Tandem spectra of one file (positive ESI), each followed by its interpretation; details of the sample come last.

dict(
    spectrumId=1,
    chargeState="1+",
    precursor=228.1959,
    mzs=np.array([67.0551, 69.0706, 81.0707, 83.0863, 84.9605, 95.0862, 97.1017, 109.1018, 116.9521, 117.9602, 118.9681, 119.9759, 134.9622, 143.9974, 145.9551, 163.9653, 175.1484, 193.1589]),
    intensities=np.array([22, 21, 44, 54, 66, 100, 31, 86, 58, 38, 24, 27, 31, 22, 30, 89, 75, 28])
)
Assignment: Ion formula C13H26NO2+; adduct and structure open. Confidence 0.99. RT 227 s. Energy setting: 30.
Peaks:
- 193.1589: C13H21O+ (loss of H2O + NH3)
- 175.1484: C13H19+ (loss of 2 H2O + NH3)
- 109.1018: C8H13+
- 97.1017: C7H13+
- 95.0862: C7H11+
- 83.0863: C6H11+
- 81.0707: C6H9+
- 69.0706: C5H9+
- 67.0551: C5H7+

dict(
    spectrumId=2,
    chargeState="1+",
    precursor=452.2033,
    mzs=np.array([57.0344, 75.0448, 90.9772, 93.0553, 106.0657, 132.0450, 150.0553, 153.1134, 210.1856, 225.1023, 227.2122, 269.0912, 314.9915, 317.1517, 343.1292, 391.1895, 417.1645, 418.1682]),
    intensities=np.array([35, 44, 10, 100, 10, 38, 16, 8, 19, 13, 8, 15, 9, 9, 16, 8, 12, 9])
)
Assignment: Likely formula C21H26N2O8 ([M+NH4]+, ion C21H30N3O8+). Class: Benzene and substituted derivatives. Confidence 0.93. RT 218 s. Energy setting: 30.
Ranked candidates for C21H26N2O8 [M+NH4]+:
- O=C(Nc1ccc(Cc2ccc(NC(=O)OCC(O)CO)cc2)cc1)OCC(O)CO (in silico): 0.21
- O=C(Nc1ccc(Cc2ccc(NC(=O)OC(CO)CO)cc2)cc1)OC(CO)CO: 0.06
- none of these: 0.73
Peaks:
- 343.1292: C18H19N2O5+
- 225.1023: C14H13N2O+
- 210.1856: C13H24NO+
- 150.0553: C8H8NO2+
- 132.0450: C8H6NO+
- 106.0657: C7H8N+
- 93.0553: C3H9O3+
- 75.0448: C3H7O2+
- 57.0344: C3H5O+

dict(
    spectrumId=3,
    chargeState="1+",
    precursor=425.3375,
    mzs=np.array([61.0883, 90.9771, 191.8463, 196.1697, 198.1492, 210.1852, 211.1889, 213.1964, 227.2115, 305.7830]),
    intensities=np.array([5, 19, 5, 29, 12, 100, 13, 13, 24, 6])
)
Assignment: Ion formula C24H45N2O4+; adduct and structure open. Confidence 0.91. RT 210 s. Energy setting: 30.
Peaks:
- 227.2115: C13H27N2O+
- 213.1964: C12H25N2O+
- 210.1852: C13H24NO+
- 198.1492: C11H20NO2+
- 196.1697: C12H22NO+

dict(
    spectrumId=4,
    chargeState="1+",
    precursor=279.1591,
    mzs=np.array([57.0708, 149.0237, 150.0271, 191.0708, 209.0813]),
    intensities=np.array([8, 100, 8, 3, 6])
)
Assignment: Likely formula C16H22O4 ([M+H]+, ion C16H23O4+). Class: Benzene and substituted derivatives. Confidence 0.98. RT 197 s. Energy setting: 30.
Ranked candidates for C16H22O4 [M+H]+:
- Dibutyl phthalate, CCCCOC(=O)c1ccccc1C(=O)OCCCC: 0.30
- Diisobutyl phthalate, CC(C)COC(=O)c1ccccc1C(=O)OCC(C)C: 0.11
- none of these: 0.59
Peaks:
- 209.0813: C11H13O4+ (loss of C5H10)
- 149.0237: C8H5O3+
- 57.0708: C4H9+

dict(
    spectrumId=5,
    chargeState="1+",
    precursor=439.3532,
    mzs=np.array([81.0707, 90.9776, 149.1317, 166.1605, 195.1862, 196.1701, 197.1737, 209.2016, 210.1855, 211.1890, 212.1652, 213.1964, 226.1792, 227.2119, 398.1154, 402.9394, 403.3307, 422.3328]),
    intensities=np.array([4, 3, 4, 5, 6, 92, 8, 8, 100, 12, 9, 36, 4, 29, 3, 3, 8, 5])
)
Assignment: Ion formula C25H47N2O4+; adduct and structure open. Confidence 0.94. RT 263 s. Energy setting: 30.
Peaks:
- 227.2119: C13H27N2O+
- 213.1964: C12H25N2O+
- 212.1652: C12H22NO2+
- 210.1855: C13H24NO+
- 209.2016: C13H25N2+
- 196.1701: C12H22NO+
- 195.1862: C12H23N2+
- 166.1605: C11H20N+

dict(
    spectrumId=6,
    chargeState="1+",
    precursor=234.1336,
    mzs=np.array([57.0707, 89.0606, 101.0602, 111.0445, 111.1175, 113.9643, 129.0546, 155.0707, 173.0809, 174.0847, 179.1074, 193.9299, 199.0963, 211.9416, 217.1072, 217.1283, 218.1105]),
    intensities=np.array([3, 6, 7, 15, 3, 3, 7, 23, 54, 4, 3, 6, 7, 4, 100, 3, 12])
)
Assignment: Ion formula C10H20NO5+; adduct and structure open. Confidence 1.00. RT 166 s. Energy setting: 30.
Peaks:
- 217.1072: C10H17O5+ (loss of NH3)
- 199.0963: C10H15O4+ (loss of H2O + NH3)
- 173.0809: C8H13O4+ (loss of C2H7NO)
- 155.0707: C8H11O3+ (loss of C2H9NO2)
- 129.0546: C6H9O3+
- 111.0445: C6H7O2+
- 101.0602: C5H9O2+
- 89.0606: C4H9O2+

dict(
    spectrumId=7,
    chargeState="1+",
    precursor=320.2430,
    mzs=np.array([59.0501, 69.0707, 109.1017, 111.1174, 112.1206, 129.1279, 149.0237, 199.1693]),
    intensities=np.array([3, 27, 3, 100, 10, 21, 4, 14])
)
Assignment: Likely formula C16H30O5 ([M+NH4]+, ion C16H34NO5+). Confidence 0.95. RT 159 s. Energy setting: 30.
Peaks:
- 199.1693: C12H23O2+
- 129.1279: C8H17O+
- 111.1174: C8H15+
- 69.0707: C5H9+

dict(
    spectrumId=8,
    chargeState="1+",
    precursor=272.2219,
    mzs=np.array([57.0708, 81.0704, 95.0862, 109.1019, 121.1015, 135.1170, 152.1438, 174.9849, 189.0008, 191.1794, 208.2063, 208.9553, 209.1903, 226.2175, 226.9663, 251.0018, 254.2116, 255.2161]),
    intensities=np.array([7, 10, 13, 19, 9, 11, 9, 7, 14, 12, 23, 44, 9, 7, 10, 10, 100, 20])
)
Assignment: Likely formula C15H29NO3 ([M+H]+, ion C15H30NO3+). Confidence 0.93. RT 190 s. Energy setting: 30.
Ranked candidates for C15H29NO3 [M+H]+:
- 15-amino-15-oxopentadecanoic acid, NC(=O)CCCCCCCCCCCCCC(=O)O (in silico): 0.16
- none of these: 0.84
Peaks:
- 254.2116: C15H28NO2+ (loss of H2O)
- 226.2175: C14H28NO+ (loss of CH2O2)
- 209.1903: C14H25O+ (loss of CH5NO2)
- 208.2063: C14H26N+ (loss of CH2O2 + H2O)
- 191.1794: C14H23+ (loss of CH7NO3)
- 152.1438: C10H18N+
- 135.1170: C10H15+
- 121.1015: C9H13+
- 109.1019: C8H13+
- 95.0862: C7H11+
- 81.0704: C6H9+
- 57.0708: C4H9+

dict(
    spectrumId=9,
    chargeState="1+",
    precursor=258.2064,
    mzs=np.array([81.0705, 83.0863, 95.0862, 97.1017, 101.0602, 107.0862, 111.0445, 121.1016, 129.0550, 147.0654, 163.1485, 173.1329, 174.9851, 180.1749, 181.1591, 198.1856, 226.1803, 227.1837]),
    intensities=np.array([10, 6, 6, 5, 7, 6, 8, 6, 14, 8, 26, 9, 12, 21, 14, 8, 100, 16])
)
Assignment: Likely formula C14H27NO3 ([M+H]+, ion C14H28NO3+). Class: Fatty Acyls. Confidence 0.96. RT 195 s. Energy setting: 30.
Ranked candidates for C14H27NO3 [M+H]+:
- COC(=O)CCCCCCCCCCCC(N)=O (in silico): 0.09
- 14-amino-14-oxotetradecanoic acid, NC(=O)CCCCCCCCCCCCC(=O)O (in silico): 0.03
- none of these: 0.88
Peaks:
- 226.1803: C13H24NO2+ (loss of CH4O)
- 198.1856: C12H24NO+ (loss of C2H4O2)
- 181.1591: C12H21O+ (loss of C2H7NO2)
- 180.1749: C12H22N+ (loss of C2H6O3)
- 173.1329: C13H17+ (loss of CH11NO3)
- 163.1485: C12H19+ (loss of C2H9NO3)
- 129.0550: C6H9O3+
- 121.1016: C9H13+
- 111.0445: C6H7O2+
- 107.0862: C8H11+
- 101.0602: C5H9O2+
- 97.1017: C7H13+
- 95.0862: C7H11+
- 83.0863: C6H11+
- 81.0705: C6H9+

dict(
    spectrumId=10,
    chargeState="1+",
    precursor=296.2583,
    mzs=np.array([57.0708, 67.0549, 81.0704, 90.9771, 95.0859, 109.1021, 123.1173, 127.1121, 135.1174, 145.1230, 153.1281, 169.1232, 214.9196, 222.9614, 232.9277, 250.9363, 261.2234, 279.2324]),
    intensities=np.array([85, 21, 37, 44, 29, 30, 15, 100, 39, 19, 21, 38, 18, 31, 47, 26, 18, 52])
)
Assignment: Ion formula C18H34NO2+; adduct and structure open. Confidence 0.92. RT 435 s. Energy setting: 30.
Peaks:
- 279.2324: C18H31O2+ (loss of NH3)
- 169.1232: C10H17O2+
- 153.1281: C10H17O+
- 145.1230: C8H17O2+
- 135.1174: C10H15+
- 127.1121: C8H15O+
- 123.1173: C9H15+
- 109.1021: C8H13+
- 95.0859: C7H11+
- 81.0704: C6H9+
- 67.0549: C5H7+
- 57.0708: C4H9+

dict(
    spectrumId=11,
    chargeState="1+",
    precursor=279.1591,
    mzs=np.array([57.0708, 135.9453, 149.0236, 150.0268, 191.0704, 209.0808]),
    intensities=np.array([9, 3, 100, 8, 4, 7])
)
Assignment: Likely formula C16H22O4 ([M+H]+, ion C16H23O4+). Class: Benzene and substituted derivatives. Confidence 0.93. RT 159 s. Energy setting: 30.
Ranked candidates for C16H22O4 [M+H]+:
- 2-O-pentan-2-yl 1-O-propyl benzene-1,2-dicarboxylate, CCCOC(=O)c1ccccc1C(=O)OC(C)CCC: 0.05
- Dibutyl phthalate, CCCCOC(=O)c1ccccc1C(=O)OCCCC: 0.04
- Diisobutyl phthalate, CC(C)COC(=O)c1ccccc1C(=O)OCC(C)C: 0.03
- none of these: 0.88
Peaks:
- 209.0808: C11H13O4+ (loss of C5H10)
- 191.0704: C11H11O3+ (loss of C5H12O)
- 149.0236: C8H5O3+
- 57.0708: C4H9+

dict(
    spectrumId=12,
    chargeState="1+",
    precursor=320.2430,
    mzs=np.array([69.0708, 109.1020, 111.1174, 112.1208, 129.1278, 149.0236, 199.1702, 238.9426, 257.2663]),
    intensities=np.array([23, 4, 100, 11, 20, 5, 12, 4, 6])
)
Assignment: Likely formula C16H30O5 ([M+NH4]+, ion C16H34NO5+). Confidence 0.95. RT 214 s. Energy setting: 30.
Peaks:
- 199.1702: C12H23O2+
- 129.1278: C8H17O+
- 111.1174: C8H15+
- 109.1020: C8H13+
- 69.0708: C5H9+

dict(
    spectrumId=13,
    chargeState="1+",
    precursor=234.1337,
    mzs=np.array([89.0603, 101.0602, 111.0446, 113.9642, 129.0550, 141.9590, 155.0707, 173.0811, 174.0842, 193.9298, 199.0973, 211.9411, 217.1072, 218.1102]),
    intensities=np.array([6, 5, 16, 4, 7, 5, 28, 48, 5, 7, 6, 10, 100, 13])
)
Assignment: Ion formula C10H20NO5+; adduct and structure open. Confidence 1.00. RT 279 s. Energy setting: 30.
Peaks:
- 217.1072: C10H17O5+ (loss of NH3)
- 199.0973: C10H15O4+ (loss of H2O + NH3)
- 173.0811: C8H13O4+ (loss of C2H7NO)
- 155.0707: C8H11O3+ (loss of C2H9NO2)
- 129.0550: C6H9O3+
- 111.0446: C6H7O2+
- 101.0602: C5H9O2+
- 89.0603: C4H9O2+

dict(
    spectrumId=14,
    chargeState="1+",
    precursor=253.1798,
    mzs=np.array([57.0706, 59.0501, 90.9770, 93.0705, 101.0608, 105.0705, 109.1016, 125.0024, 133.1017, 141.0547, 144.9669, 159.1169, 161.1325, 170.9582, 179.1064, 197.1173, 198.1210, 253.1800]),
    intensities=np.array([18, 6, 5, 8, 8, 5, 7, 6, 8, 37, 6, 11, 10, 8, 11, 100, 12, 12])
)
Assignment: Likely formula C15H24O3 ([M+H]+, ion C15H25O3+). Confidence 0.95. RT 203 s. Energy setting: 30.
Peaks:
- 253.1800: C15H25O3+ precursor
- 197.1173: C11H17O3+ (loss of C4H8)
- 179.1064: C11H15O2+ (loss of C4H10O)
- 161.1325: C12H17+ (loss of C3H8O3)
- 159.1169: C12H15+ (loss of C3H10O3)
- 141.0547: C7H9O3+
- 133.1017: C10H13+
- 109.1016: C8H13+
- 105.0705: C8H9+
- 101.0608: C5H9O2+
- 93.0705: C7H9+
- 59.0501: C3H7O+
- 57.0706: C4H9+

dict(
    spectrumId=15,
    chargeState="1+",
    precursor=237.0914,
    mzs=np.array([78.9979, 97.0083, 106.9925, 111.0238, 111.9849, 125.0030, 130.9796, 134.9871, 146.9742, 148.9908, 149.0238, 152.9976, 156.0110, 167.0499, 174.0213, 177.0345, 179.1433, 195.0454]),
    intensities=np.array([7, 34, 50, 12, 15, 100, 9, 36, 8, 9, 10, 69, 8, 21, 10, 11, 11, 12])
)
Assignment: Unknown. RT 335 s. Energy setting: 30.

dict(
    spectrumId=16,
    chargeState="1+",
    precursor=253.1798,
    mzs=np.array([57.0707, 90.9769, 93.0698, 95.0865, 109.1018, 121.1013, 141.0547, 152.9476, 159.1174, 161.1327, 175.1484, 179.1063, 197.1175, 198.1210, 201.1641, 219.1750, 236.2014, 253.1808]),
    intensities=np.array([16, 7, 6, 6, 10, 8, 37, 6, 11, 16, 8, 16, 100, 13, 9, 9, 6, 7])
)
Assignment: Likely formula C15H24O3 ([M+H]+, ion C15H25O3+). Confidence 0.95. RT 164 s. Energy setting: 30.
Peaks:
- 253.1808: C15H25O3+ precursor
- 197.1175: C11H17O3+ (loss of C4H8)
- 179.1063: C11H15O2+ (loss of C4H10O)
- 175.1484: C13H19+ (loss of C2H6O3)
- 161.1327: C12H17+ (loss of C3H8O3)
- 159.1174: C12H15+ (loss of C3H10O3)
- 141.0547: C7H9O3+
- 121.1013: C9H13+
- 109.1018: C8H13+
- 95.0865: C7H11+
- 93.0698: C7H9+
- 57.0707: C4H9+

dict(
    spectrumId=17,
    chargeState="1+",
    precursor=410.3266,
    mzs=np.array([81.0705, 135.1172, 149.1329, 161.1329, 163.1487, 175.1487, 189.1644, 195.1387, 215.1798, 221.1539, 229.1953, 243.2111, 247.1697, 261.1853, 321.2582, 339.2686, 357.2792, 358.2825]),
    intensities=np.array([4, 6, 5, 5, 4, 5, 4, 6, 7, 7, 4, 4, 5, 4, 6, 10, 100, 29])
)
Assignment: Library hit: Deoxycholic acid; C24H40O4; [M+NH4]+; CC(CCC(=O)O)C1CCC2C3CCC4CC(O)CCC4(C)C3CC(O)C12C. Could also be ChenoDeoxyCholic acid (CC(CCC(=O)O)C1CCC2C3C(O)CC4CC(O)CCC4(C)C3CCC12C). Class: Steroids and steroid derivatives. RT 458 s. Energy setting: 30.
Peaks:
- 357.2792: C24H37O2+ (loss of 2 H2O + NH3)
- 339.2686: C24H35O+ (loss of H9NO3)
- 321.2582: C24H33+ (loss of H11NO4)
- 221.1539: C14H21O2+
- 215.1798: C16H23+
- 195.1387: C12H19O2+
- 189.1644: C14H21+
- 175.1487: C13H19+
- 163.1487: C12H19+
- 161.1329: C12H17+
- 149.1329: C11H17+
- 135.1172: C10H15+
- 81.0705: C6H9+

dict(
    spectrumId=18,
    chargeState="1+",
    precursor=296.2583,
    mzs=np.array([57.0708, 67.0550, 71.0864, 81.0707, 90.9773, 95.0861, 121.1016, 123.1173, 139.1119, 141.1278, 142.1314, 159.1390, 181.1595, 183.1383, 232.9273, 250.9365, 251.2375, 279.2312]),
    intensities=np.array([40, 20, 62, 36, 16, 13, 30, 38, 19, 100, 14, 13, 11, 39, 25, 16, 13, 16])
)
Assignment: Ion formula C18H34NO2+; adduct and structure open. Confidence 0.99. RT 461 s. Energy setting: 30.
Peaks:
- 251.2375: C17H31O+ (loss of CH3NO)
- 183.1383: C11H19O2+
- 181.1595: C12H21O+
- 159.1390: C9H19O2+
- 141.1278: C9H17O+
- 139.1119: C9H15O+
- 123.1173: C9H15+
- 121.1016: C9H13+
- 95.0861: C7H11+
- 81.0707: C6H9+
- 71.0864: C5H11+
- 67.0550: C5H7+
- 57.0708: C4H9+

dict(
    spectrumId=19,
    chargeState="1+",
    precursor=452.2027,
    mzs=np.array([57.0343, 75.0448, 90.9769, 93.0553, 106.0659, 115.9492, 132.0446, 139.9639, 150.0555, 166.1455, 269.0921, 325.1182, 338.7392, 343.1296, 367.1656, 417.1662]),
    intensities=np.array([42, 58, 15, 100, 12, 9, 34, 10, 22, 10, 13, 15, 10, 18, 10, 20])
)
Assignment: Likely formula C21H26N2O8 ([M+NH4]+, ion C21H30N3O8+). Confidence 0.93. RT 164 s. Energy setting: 30.
Ranked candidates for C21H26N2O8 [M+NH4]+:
- O=C(Nc1ccc(Cc2ccc(NC(=O)OCC(O)CO)cc2)cc1)OCC(O)CO (in silico): 0.21
- O=C(Nc1ccc(Cc2ccc(NC(=O)OC(CO)CO)cc2)cc1)OC(CO)CO: 0.06
- none of these: 0.73
Peaks:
- 417.1662: C21H25N2O7+ (loss of H2O + NH3)
- 343.1296: C18H19N2O5+
- 150.0555: C8H8NO2+
- 132.0446: C8H6NO+
- 106.0659: C7H8N+
- 93.0553: C3H9O3+
- 75.0448: C3H7O2+
- 57.0343: C3H5O+

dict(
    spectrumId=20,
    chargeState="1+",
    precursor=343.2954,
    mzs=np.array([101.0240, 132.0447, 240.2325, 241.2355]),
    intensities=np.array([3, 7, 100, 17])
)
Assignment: Ion formula C19H39N2O3+; adduct and structure open. Confidence 1.00. RT 277 s. Energy setting: 30.
Peaks:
- 240.2325: C15H30NO+

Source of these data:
Organism listed for the study: Reticulitermes speratus
Instrument: Q Exactive
Sample: sex: male; organism: Reticulitermes speratus; tissue: Primary king midgut content; isolate: PKMC_MT548
